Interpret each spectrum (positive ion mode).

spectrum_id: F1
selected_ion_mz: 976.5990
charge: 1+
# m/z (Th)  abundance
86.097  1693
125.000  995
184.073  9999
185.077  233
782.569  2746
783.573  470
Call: Unassigned. It comes off at 732 s.

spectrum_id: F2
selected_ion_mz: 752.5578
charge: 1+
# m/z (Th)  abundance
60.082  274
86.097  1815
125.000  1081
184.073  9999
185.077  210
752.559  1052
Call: Composition C43H79NO7P+; not identified further. Class: Glycerophospholipids. It comes off at 807 s.
Peak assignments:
86.097 C5H12N+
125.000 C2H6O4P+
184.073 C5H15NO4P+
752.559 C43H79NO7P+ (precursor)

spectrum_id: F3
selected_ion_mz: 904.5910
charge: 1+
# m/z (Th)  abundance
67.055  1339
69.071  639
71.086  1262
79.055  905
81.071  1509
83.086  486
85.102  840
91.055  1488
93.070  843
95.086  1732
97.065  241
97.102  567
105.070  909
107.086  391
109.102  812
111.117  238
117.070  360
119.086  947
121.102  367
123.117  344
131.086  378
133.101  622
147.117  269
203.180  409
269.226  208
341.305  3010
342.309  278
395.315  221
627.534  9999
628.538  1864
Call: [M+NH4]+ of PI 38:4, C47H83O13P (rule-based lipid annotation). It comes off at 811 s.
Peak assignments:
67.055 C5H7+
69.071 C5H9+
71.086 C5H11+
79.055 C6H7+
81.071 C6H9+
83.086 C6H11+
85.102 C6H13+
91.055 C7H7+
93.070 C7H9+
95.086 C7H11+
97.102 C7H13+
105.070 C8H9+
109.102 C8H13+
119.086 C9H11+
133.101 C10H13+
203.180 C15H23+

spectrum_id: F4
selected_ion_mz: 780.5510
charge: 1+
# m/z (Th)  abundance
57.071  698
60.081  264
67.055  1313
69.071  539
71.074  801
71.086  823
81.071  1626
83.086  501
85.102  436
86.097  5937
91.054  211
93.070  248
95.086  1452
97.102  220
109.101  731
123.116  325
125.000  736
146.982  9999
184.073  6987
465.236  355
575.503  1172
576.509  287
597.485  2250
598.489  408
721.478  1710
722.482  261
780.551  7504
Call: [M+Na]+ of PC 34:2, C42H80NO8P. This ion alone may not settle the call. It comes off at 847 s.
Peak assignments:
57.071 C4H9+
67.055 C5H7+
69.071 C5H9+
71.086 C5H11+
81.071 C6H9+
83.086 C6H11+
85.102 C6H13+
86.097 C5H12N+
95.086 C7H11+
109.101 C8H13+
146.982 C2H5NaO4P+
575.503 C35H68NaO4+
721.478 C39H71NaO8P+ (loss of C3H9N)
780.551 C42H80NNaO8P+ (precursor)

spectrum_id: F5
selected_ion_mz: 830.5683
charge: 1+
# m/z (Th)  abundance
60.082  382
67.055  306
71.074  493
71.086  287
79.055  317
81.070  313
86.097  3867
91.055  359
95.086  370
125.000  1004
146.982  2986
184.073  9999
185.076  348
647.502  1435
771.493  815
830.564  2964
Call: Composition C46H82NNaO8P+; not identified further. Class: Glycerophospholipids. It comes off at 859 s.
Peak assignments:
86.097 C5H12N+
146.982 C2H5NaO4P+
830.564 C46H82NNaO8P+ (precursor)

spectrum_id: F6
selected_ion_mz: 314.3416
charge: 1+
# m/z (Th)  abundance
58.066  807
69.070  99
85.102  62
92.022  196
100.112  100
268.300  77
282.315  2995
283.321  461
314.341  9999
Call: Composition C20H44NO+; not identified further. It comes off at 870 s.
Peak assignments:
58.066 C3H8N+
282.315 C19H40N+ (loss of CH4O)
314.341 C20H44NO+ (precursor)

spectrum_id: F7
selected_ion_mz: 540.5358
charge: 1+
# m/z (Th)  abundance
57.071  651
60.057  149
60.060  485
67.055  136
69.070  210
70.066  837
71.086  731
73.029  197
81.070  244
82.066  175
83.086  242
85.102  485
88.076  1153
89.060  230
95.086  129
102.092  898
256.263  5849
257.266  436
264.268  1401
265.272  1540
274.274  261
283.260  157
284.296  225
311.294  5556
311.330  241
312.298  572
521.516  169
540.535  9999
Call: Composition C34H70NO3+; not identified further. It comes off at 877 s.
Peak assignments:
57.071 C4H9+
70.066 C4H8N+
71.086 C5H11+
81.070 C6H9+
83.086 C6H11+
85.102 C6H13+
88.076 C4H10NO+
102.092 C5H12NO+
256.263 C16H34NO+
274.274 C16H36NO2+
540.535 C34H70NO3+ (precursor)
Structure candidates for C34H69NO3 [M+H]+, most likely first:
2-[dodecyl(2-hydroxyethyl)amino]ethyl octadecanoate, CCCCCCCCCCCCCCCCCC(=O)OCCN(CCO)CCCCCCCCCCCC, p=14%
other, p=86%

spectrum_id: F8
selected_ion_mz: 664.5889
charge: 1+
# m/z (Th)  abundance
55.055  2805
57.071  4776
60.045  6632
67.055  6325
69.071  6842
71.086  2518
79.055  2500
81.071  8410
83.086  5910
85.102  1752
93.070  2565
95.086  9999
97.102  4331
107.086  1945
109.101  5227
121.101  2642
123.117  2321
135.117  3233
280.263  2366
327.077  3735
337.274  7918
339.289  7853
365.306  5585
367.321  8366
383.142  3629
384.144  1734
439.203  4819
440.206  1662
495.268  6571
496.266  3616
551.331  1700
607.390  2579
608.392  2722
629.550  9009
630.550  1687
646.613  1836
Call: Composition C41H78NO5+; not identified further. Class: Glycerolipids. It comes off at 965 s.
Peak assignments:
55.055 C4H7+
57.071 C4H9+
67.055 C5H7+
69.071 C5H9+
71.086 C5H11+
79.055 C6H7+
81.071 C6H9+
83.086 C6H11+
85.102 C6H13+
93.070 C7H9+
95.086 C7H11+
97.102 C7H13+
107.086 C8H11+
109.101 C8H13+
121.101 C9H13+
123.117 C9H15+
135.117 C10H15+
337.274 C21H37O3+
365.306 C23H41O3+

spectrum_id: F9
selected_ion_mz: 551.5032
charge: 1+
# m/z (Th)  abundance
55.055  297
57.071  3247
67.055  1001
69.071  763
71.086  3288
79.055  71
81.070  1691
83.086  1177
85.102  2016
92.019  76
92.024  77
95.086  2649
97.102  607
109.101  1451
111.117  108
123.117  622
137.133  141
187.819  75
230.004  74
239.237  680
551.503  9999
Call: Composition C35H67O4+; not identified further. Class: Glycerolipids. It comes off at 1134 s.
Peak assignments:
55.055 C4H7+
57.071 C4H9+
67.055 C5H7+
69.071 C5H9+
71.086 C5H11+
81.070 C6H9+
83.086 C6H11+
85.102 C6H13+
95.086 C7H11+
97.102 C7H13+
109.101 C8H13+
123.117 C9H15+
137.133 C10H17+
551.503 C35H67O4+ (precursor)

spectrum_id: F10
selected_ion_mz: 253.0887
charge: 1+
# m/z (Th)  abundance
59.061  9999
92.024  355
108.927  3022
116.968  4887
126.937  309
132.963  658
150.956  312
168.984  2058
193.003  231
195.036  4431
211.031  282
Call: Not annotated. It comes off at 1144 s.

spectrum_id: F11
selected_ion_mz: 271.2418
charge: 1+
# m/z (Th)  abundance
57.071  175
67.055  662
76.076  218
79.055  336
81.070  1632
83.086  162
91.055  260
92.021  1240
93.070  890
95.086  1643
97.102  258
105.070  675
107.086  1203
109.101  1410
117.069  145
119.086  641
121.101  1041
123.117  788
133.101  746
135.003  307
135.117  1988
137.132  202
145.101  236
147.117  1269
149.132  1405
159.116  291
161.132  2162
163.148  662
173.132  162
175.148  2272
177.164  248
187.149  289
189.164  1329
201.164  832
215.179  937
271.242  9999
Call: Composition C20H31+; not identified further. It comes off at 1147 s.
Peak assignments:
57.071 C4H9+
67.055 C5H7+
79.055 C6H7+ (loss of C14H24)
81.070 C6H9+ (loss of C14H22)
83.086 C6H11+ (loss of C14H20)
91.055 C7H7+ (loss of C13H24)
93.070 C7H9+ (loss of C13H22)
95.086 C7H11+ (loss of C13H20)
97.102 C7H13+ (loss of C13H18)
105.070 C8H9+ (loss of C12H22)
107.086 C8H11+ (loss of C12H20)
109.101 C8H13+ (loss of C12H18)
117.069 C9H9+ (loss of C11H22)
119.086 C9H11+ (loss of C11H20)
121.101 C9H13+ (loss of C11H18)
123.117 C9H15+ (loss of C11H16)
133.101 C10H13+ (loss of C10H18)
135.117 C10H15+ (loss of C10H16)
137.132 C10H17+ (loss of C10H14)
145.101 C11H13+ (loss of C9H18)
147.117 C11H15+ (loss of C9H16)
149.132 C11H17+ (loss of C9H14)
173.132 C13H17+ (loss of C7H14)
175.148 C13H19+ (loss of C7H12)
177.164 C13H21+ (loss of C7H10)
187.149 C14H19+ (loss of C6H12)
189.164 C14H21+ (loss of C6H10)
201.164 C15H21+ (loss of C5H10)
215.179 C16H23+ (loss of C4H8)
271.242 C20H31+ (precursor)

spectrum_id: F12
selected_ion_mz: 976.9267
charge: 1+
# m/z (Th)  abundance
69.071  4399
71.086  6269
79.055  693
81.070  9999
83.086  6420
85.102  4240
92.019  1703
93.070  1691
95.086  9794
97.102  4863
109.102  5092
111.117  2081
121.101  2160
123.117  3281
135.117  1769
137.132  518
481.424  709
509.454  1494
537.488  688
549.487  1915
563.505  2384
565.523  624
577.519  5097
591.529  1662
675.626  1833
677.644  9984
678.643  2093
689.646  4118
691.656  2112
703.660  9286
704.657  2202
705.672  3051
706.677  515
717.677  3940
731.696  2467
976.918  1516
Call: Composition C62H122NO6+; not identified further. Class: Glycerolipids. It comes off at 1202 s.
Peak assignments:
69.071 C5H9+
71.086 C5H11+
79.055 C6H7+
81.070 C6H9+
83.086 C6H11+
85.102 C6H13+
93.070 C7H9+
95.086 C7H11+
97.102 C7H13+
109.102 C8H13+
111.117 C8H15+
121.101 C9H13+
123.117 C9H15+
135.117 C10H15+
137.132 C10H17+
537.488 C34H65O4+
563.505 C36H67O4+
577.519 C37H69O4+
678.643 C43H84NO4+
689.646 C45H85O4+
703.660 C46H87O4+
704.657 C45H86NO4+
717.677 C47H89O4+
731.696 C48H91O4+

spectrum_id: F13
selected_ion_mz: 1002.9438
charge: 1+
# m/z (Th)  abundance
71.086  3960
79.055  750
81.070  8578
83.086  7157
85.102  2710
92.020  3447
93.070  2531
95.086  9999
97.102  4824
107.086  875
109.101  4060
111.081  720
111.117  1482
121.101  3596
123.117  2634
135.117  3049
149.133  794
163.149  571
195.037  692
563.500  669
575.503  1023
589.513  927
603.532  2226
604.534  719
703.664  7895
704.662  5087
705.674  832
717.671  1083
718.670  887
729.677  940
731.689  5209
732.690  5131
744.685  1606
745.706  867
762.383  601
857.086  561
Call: Composition C64H124NO6+; not identified further. It comes off at 1207 s.
Peak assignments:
71.086 C5H11+
79.055 C6H7+
81.070 C6H9+
83.086 C6H11+
85.102 C6H13+
93.070 C7H9+
95.086 C7H11+
97.102 C7H13+
107.086 C8H11+
109.101 C8H13+
111.081 C7H11O+
111.117 C8H15+
121.101 C9H13+
123.117 C9H15+
135.117 C10H15+
149.133 C11H17+
163.149 C12H19+
703.664 C46H87O4+
729.677 C48H89O4+
732.690 C47H90NO4+

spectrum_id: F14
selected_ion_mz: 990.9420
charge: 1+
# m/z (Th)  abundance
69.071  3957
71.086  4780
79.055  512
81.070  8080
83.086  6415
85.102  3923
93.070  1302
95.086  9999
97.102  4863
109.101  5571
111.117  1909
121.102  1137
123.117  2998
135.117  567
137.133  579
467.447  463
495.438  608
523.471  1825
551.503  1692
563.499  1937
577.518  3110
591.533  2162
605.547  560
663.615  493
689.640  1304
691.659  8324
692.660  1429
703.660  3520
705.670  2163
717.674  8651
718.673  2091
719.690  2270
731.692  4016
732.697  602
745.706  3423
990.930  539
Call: Composition C63H124NO6+; not identified further. Class: Glycerolipids. It comes off at 1211 s.
Peak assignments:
69.071 C5H9+
71.086 C5H11+
79.055 C6H7+
81.070 C6H9+
83.086 C6H11+
85.102 C6H13+
93.070 C7H9+
95.086 C7H11+
97.102 C7H13+
109.101 C8H13+
111.117 C8H15+
121.102 C9H13+
123.117 C9H15+
135.117 C10H15+
137.133 C10H17+
467.447 C30H59O3+
718.673 C46H88NO4+
731.692 C48H91O4+

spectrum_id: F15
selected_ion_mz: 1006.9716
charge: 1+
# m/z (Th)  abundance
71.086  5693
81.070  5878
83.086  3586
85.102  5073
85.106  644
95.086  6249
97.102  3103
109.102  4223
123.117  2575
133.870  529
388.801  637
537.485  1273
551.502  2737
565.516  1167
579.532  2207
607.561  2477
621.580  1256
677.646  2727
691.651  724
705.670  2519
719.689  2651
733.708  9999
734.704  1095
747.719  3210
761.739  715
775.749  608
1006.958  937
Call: Ion C64H128NO6+, likely [M+NH4]+ of C64H124O6; structure open. Class: Glycerolipids. It comes off at 1233 s.
Peak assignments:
71.086 C5H11+
81.070 C6H9+
83.086 C6H11+
85.102 C6H13+
95.086 C7H11+
97.102 C7H13+
109.102 C8H13+
123.117 C9H15+
677.646 C44H85O4+
733.708 C48H93O4+
734.704 C47H92NO4+
761.739 C50H97O4+

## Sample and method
Organism or sample type: Homo sapiens
Acquired on: Q-Exactive MS
Study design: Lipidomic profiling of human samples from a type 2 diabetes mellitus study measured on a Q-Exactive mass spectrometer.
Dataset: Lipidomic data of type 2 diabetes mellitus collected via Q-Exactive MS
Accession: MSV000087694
